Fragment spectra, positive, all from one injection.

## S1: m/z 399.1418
399.1419 999 C20H24NaO7+ precursor
202.0600 127 C10H11NaO3+•
147.0438 21 C9H7O2+
369.1170 12
107.0490 11 C7H7O+
323.9122 10
91.9104 10
-> C20H24NaO7+; most likely C20H24O7 as [M+Na]+. No structure assigned. Estimated probability 0.96. Observed at 2.5 min.
Chance of each structure for C20H24O7 [M+Na]+: COc1cc(C(O)C(CO)Oc2ccc(C=CCO)cc2OC)ccc1O (0.43); something else (0.57)

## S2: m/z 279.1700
86.0966 999 C5H12N+ (loss of C10H11NO3)
204.0438 621
124.0869 303
156.0116 253
108.0443 125 C6H6NO+ (loss of C9H17NO2)
91.0543 117 C7H7+ (loss of C8H16N2O3)
174.0916 111 C11H12NO+ (loss of C4H11NO2)
129.1273 99 C8H17O+ (loss of C7H6N2O2)
130.0497 95 C5H8NO3+ (loss of C10H15N)
108.0808 75 C7H10N+ (loss of C8H13NO3)
111.1168 66 C8H15+ (loss of C7H8N2O3)
166.0857 64 C9H12NO2+ (loss of C6H11NO)
120.0807 39
84.0446 35
279.1705 35 C15H23N2O3+ precursor
149.0234 33
-> C15H23N2O3+; most likely C15H22N2O3 as [M+H]+. No structure assigned. Estimated probability 0.95. Observed at 2.2 min.
Chance of each structure for C15H22N2O3 [M+H]+: H-Ile-Phe, CCC(C)C(N)C(=O)NC(Cc1ccccc1)C(=O)O (0.16); H-Leu-Phe-OH, CC(C)CC(N)C(=O)NC(Cc1ccccc1)C(=O)O (0.12); something else (0.72)

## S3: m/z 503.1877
207.0765 999 C10H11N2O3+
341.1345 933 C15H21N2O7+ (loss of C6H10O5)
323.1238 705 C15H19N2O6+ (loss of C6H12O6)
81.0338 144 C5H5O+
85.0285 107 C4H5O2+
97.0285 53 C5H5O2+
99.0440 45 C5H7O2+
-> C21H31N2O12+; most likely C21H30N2O12 as [M+H]+. No structure assigned. Estimated probability 0.94. Observed at 1.7 min.

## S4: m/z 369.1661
107.0493 999 C7H7O+
369.1666 124 C17H25N2O7+ precursor
91.0543 104 C7H7+
130.0501 92 C5H8NO3+
208.0609 85 C10H10NO4+ (loss of C7H15NO3)
220.0980 79
84.0445 67 C4H6NO+
352.1403 61 C17H22NO7+ (loss of NH3)
81.0337 44 C5H5O+
-> C17H25N2O7+; most likely C17H24N2O7 as [M+H]+. No structure assigned. Estimated probability 0.85. Observed at 1.4 min.

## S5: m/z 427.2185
85.0285 999 C4H5O2+
97.0286 560 C5H5O2+
145.0495 533 C6H9O4+
133.0495 366 C5H9O4+
115.0391 359 C5H7O3+
127.0394 330 C6H7O3+
97.1014 274 C7H13+
115.1120 88 C7H15O+
89.1076 69
211.1333 56 C12H19O3+
109.0288 52 C6H5O2+
129.0689 49
79.0955 43
186.8605 39
268.3016 38
-> C18H35O11+; most likely C18H34O11 as [M+H]+. No structure assigned. Class: Fatty Acyls. Estimated probability 0.97. Observed at 2.3 min.

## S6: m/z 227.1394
84.0810 999 C5H10N+ (loss of C6H9NO3)
181.1336 426 C10H17N2O+ (loss of CH2O2)
116.0706 364 C5H10NO2+ (loss of C6H9NO)
227.1393 250 C11H19N2O3+ precursor
84.0446 179 C4H6NO+ (loss of C7H13NO2)
181.0983 61
209.0925 52
-> Level 3: related to the [M+H]+ ion of gamma-L-Glutamyl-L-pipecolic acid, NC(CCC(=O)N1CCCCC1C(=O)O)C(=O)O, with -O2 (-31.9898 Da). (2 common, 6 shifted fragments) Likely C11H18N2O3, observed as [M+H]+. Treat the relationship as a lead only. Observed at 0.6 min.

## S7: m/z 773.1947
163.0390 999 C9H7O3+
329.0655 599 C17H13O7+
299.0543 308 C16H11O6+
353.0646 191 C19H13O7+
431.0982 145 C21H19O10+
449.1061 87 C21H21O11+
413.0899 79
307.0823 50 C15H15O7+
287.0563 48 C15H11O6+
339.0822 48
410.2357 45
-> C36H37O19+; most likely C36H36O19 as [M+H]+. No structure assigned. Estimated probability 0.98. Observed at 2.3 min.
Chance of each structure for C36H36O19 [M+H]+: O=C(C=Cc1ccc(O)c(O)c1)OCC1OC(OC2C(c3c(O)cc4oc(-c5ccc(O)c(O)c5)cc(=O)c4c3O)OC(CO)C(O)C2O)C(O)C(O)C1O (in silico) (0.14); O=C(C=Cc1ccc(O)c(O)c1)OCC1OC(Oc2cc3oc(-c4ccc(O)c(O)c4)cc(=O)c3c(O)c2C2OC(CO)C(O)C(O)C2O)C(O)C(O)C1O (in silico) (0.06); something else (0.80)

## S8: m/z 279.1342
116.0707 999 C5H10NO2+ (*N1CCCC1C(=O)O)
136.0758 935 C8H10NO+ tyrosine immonium
279.1340 197 C14H19N2O4+ precursor
119.0493 72 C8H7O+ (loss of C6H12N2O3)
91.0545 71 C7H7+ benzyl/tropylium
114.0551 50 C5H8NO2+ (*N1CCCC1C(=O)O)
147.0440 37 C9H7O2+ (loss of C5H12N2O2)
262.1074 35 C14H16NO4+ (loss of NH3)
149.0235 30
-> [M+H]+, C14H18N2O4, NC(Cc1ccc(O)cc1)C(=O)N1CCCC1C(=O)O, tyrosyl-proline [level 2]. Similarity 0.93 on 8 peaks. Observed at 0.6 min.

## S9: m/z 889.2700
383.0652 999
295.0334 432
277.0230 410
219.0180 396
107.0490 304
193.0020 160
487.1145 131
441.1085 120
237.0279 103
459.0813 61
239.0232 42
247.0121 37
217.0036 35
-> No annotation. Observed at 1.6 min.

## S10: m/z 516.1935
105.0184 999 C3H5O4+
85.0286 960 C4H5O2+
127.0392 925 C6H7O3+
97.0285 628 C5H5O2+
109.0286 420 C6H5O2+
231.0505 362 C9H11O7+
87.0078 341 C3H3O3+
145.0496 230 C6H9O4+
99.0441 119 C5H7O2+
197.0805 93 C10H13O4+
81.0341 71 C5H5O+
159.0281 61 C6H7O5+
416.0041 54
-> C19H34NO15+; most likely C19H30O15 as [M+NH4]+. No structure assigned. Estimated probability 0.96. Observed at 1.0 min.

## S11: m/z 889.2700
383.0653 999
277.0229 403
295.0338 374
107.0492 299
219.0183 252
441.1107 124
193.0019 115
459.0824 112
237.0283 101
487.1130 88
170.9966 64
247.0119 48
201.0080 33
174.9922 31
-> Unknown. Observed at 1.5 min.

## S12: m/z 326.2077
213.1235 999 C10H17N2O3+ (loss of C6H11NO)
211.1444 321 C11H19N2O2+ (loss of C5H9NO2)
183.1493 231 C10H19N2O+ (loss of C6H9NO3)
116.0708 195 C5H10NO2+
86.0966 145 C5H12N+
326.2059 121 C16H28N3O4+ precursor
129.0908 75 C7H13O2+ (loss of C9H15N3O2)
98.0601 71 C5H8NO+
126.0551 36
83.0857 32
-> C16H28N3O4+; most likely C16H27N3O4 as [M+H]+. No structure assigned. Class: Polypeptides. Estimated probability 0.97. Observed at 1.7 min.
Chance of each structure for C16H27N3O4 [M+H]+: Ile-Pro-Pro, CCC(C)C(N)C(=O)N1CCCC1C(=O)N1CCCC1C(=O)O (0.47); Leu-Pro-Pro, CC(C)CC(N)C(=O)N1CCCC1C(=O)N1CCCC1C(=O)O (0.32); something else (0.21)

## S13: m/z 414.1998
103.0754 999 C5H11O2+
85.0287 928 C4H5O2+
97.0285 791 C5H5O2+
127.0389 707 C6H7O3+
85.0650 609 C5H9O+
145.0497 573 C6H9O4+
115.0394 453 C5H7O3+
133.0497 433 C5H9O4+
199.0965 300 C10H15O4+
109.0285 199 C6H5O2+
241.0714 107
259.0814 101
223.0623 94
295.1010 72
105.0181 65 C3H5O4+
163.0605 63 C6H11O5+
148.0161 57
91.9127 55
244.9047 54
301.0058 54
386.8984 53
269.8091 51
-> C16H32NO11+; most likely C16H28O11 as [M+NH4]+. No structure assigned. Estimated probability 0.99. Observed at 0.8 min.
Chance of each structure for C16H28O11 [M+NH4]+: CC(=O)CC(C)OC1OC(COC2OCC(O)C(O)C2O)C(O)C(O)C1O (in silico) (0.13); CCC(C)C(=O)OC1OC(COC2OCC(O)C(O)C2O)C(O)C(O)C1O (0.05); something else (0.82)

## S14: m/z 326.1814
85.0285 999 C4H5O2+
145.0496 656 C6H9O4+ (loss of C7H19NO4)
127.0390 357 C6H7O3+ (loss of C7H21NO5)
97.0284 284 C5H5O2+
83.0857 173 C6H11+
109.0284 99 C6H5O2+
101.0961 91 C6H13O+
91.0389 81 C3H7O3+
163.0602 63 C6H11O5+ (loss of C7H17NO3)
99.0440 53 C5H7O2+
-> C13H28NO8+; most likely C13H24O8 as [M+NH4]+. No structure assigned. Estimated probability 0.98. Observed at 2.3 min.

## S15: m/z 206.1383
206.1384 999 C9H20NO4+ precursor
102.0914 411 C5H12NO+ (loss of C4H8O3)
188.1282 400 C9H18NO3+ (loss of H2O)
178.0500 120
116.1069 104 C6H14NO+ (loss of C3H6O3)
87.0440 85 C4H7O2+ (loss of C5H13NO2)
98.0964 61 C6H12N+ (loss of C3H8O4)
116.0527 39
84.0809 31 C5H10N+ (loss of C4H10O4)
159.0089 18
120.0658 17 C4H10NO3+ (loss of C5H10O)
146.9818 16
88.0220 16
90.0544 15
-> C9H20NO4+; most likely C9H19NO4 as [M+H]+. No structure assigned. Estimated probability 0.77. Observed at 0.8 min.

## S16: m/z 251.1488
85.0286 999 C4H5O2+ (loss of C7H18O4)
145.0496 272
127.0390 240 C6H7O3+ (loss of C5H16O3)
97.0285 218 C5H5O2+ (loss of C6H18O4)
109.0285 111 C6H5O2+ (loss of C5H18O4)
105.0700 73 C8H9+ (loss of C3H14O6)
91.0390 64 C3H7O3+ (loss of C8H16O3)
99.0442 46 C5H7O2+ (loss of C6H16O4)
87.0440 40 C4H7O2+ (loss of C7H16O4)
-> C11H23O6+; most likely C11H22O6 as [M+H]+. No structure assigned. Estimated probability 0.99. Observed at 2.0 min.

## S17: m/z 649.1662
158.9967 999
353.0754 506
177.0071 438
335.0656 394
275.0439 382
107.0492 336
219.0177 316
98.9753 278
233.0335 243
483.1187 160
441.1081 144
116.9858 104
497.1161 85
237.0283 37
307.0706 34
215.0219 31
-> Unknown. Observed at 1.5 min.

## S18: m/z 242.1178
242.1176 999 C15H16NO2+ precursor
156.0810 879 C11H10N+ (loss of C4H6O2)
87.0442 399 C4H7O2+ (loss of C11H9N)
91.0543 112 C7H7+ (loss of C8H9NO2)
92.0577 29
-> C15H16NO2+; most likely C15H16NO2 as [M]+. No structure assigned. Estimated probability 0.88. Observed at 1.8 min.
Chance of each structure for C15H16NO2 [M]+: O=C(O)CCC[n+]1ccc(-c2ccccc2)cc1 (in silico) (0.22); something else (0.78)

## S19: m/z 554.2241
233.0809 999 C13H13O4+
189.0911 193 C12H13O2+
251.0920 130 C13H15O5+
215.0709 120 C13H11O3+
187.0757 114 C12H11O2+
174.0679 79
85.0284 33
203.0695 31 C12H11O3+
-> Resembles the [M+NH4]+ spectrum of Isolariciresinol 9'-O-glucoside (COc1cc(C2c3cc(O)c(OC)cc3CC(CO)C2COC2OC(CO)C(O)C(O)C2O)ccc1O, m/z 540.2439); the precursor differs by +O -H2. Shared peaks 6, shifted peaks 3. That gives C26H32O12 ([M+NH4]+). Reads as CH2 oxidized to a carbonyl. Treat the relationship as a lead only. Observed at 2.5 min.

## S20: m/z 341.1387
137.0597 999 C8H9O2+
187.0755 658 C12H11O2+ (loss of C8H10O3)
291.1011 569 C19H15O3+ (loss of CH6O2)
323.1274 519 C20H19O4+ (loss of H2O)
217.0861 355 C13H13O3+ (loss of C7H8O2)
189.0910 312 C12H13O2+ (loss of C8H8O3)
296.1047 269 C18H16O4+•
311.1269 254 C19H19O4+ (loss of CH2O)
279.1008 253 C18H15O3+ (loss of C2H6O2)
263.1071 250 C18H15O2+ (loss of C2H6O3)
122.0096 247
270.0878 218 C16H14O4+•
271.0955 182 C16H15O4+ (loss of C4H6O)
88.0216 149
231.0808 115 C17H11O+ (loss of C3H10O4)
247.0757 109 C17H11O2+ (loss of C3H10O3)
175.0755 109 C11H11O2+ (loss of C9H10O3)
248.0839 86
293.0811 82 C18H13O4+ (loss of C2H8O)
199.0754 80 C13H11O2+ (loss of C7H10O3)
259.0750 77 C18H11O2+ (loss of C2H10O3)
174.0673 77
251.1062 50 C17H15O2+ (loss of C3H6O3)
123.0123 47
276.0777 47
157.0650 42 C11H9O+ (loss of C9H12O4)
308.1039 41
219.0803 41 C16H11O+ (loss of C4H10O4)
-> Composition C20H21O5+; not identified further. Estimated probability 1.00. Observed at 1.9 min.

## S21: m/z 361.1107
361.1109 999 C13H22NaO10+ precursor
245.0633 879 C8H14NaO7+ (loss of C5H8O3)
317.1194 194 C12H22NaO8+ (loss of CO2)
113.0709 62
157.0470 40 C5H10NaO4+
172.0974 37
-> C13H22NaO10+; most likely C13H22O10 as [M+Na]+. No structure assigned. This ion alone may not settle the call. Estimated probability 0.92. Observed at 1.0 min.

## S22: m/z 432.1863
85.0286 999 C4H5O2+
97.0285 992 C5H5O2+
121.0648 872 C8H9O+
145.0493 742 C6H9O4+
207.1385 638 C13H19O2+
115.0388 621 C5H7O3+
127.0390 586 C6H7O3+
133.0497 466 C5H9O4+
225.1498 436
189.1276 328 C13H17O+
133.1013 245 C10H13+
173.0117 104
223.0600 103 C11H11O5+
150.0761 103 C5H12NO4+
241.0717 100 C11H13O6+ (loss of C8H17NO4)
147.1171 88 C11H15+
271.0490 86
139.1121 84 C9H15O+
133.0648 79 C9H9O+
81.0340 75 C5H5O+
137.0965 70 C9H13O+
163.0616 65
107.0488 65 C7H7O+
91.0388 63 C3H7O3+
103.0388 63 C4H7O3+
162.0220 63
98.9756 63
125.0955 62 C8H13O+
-> C19H30NO10+; most likely C19H26O10 as [M+NH4]+. No structure assigned. Estimated probability 0.96. Observed at 2.3 min.
Chance of each structure for C19H26O10 [M+NH4]+: Ptelatoside A, C=Cc1ccc(OC2OC(COC3OCC(O)C(O)C3O)C(O)C(O)C2O)cc1 (0.18); C=Cc1ccc(OC2OC(COC3OCC(O)(CO)C3O)C(O)C(O)C2O)cc1 (0.10); something else (0.72)

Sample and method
Sample origin: Cucumis melo
Mass spectrometer: Q Exactive
Material: root, start section
Time: 5 days
Project: bacterized roots
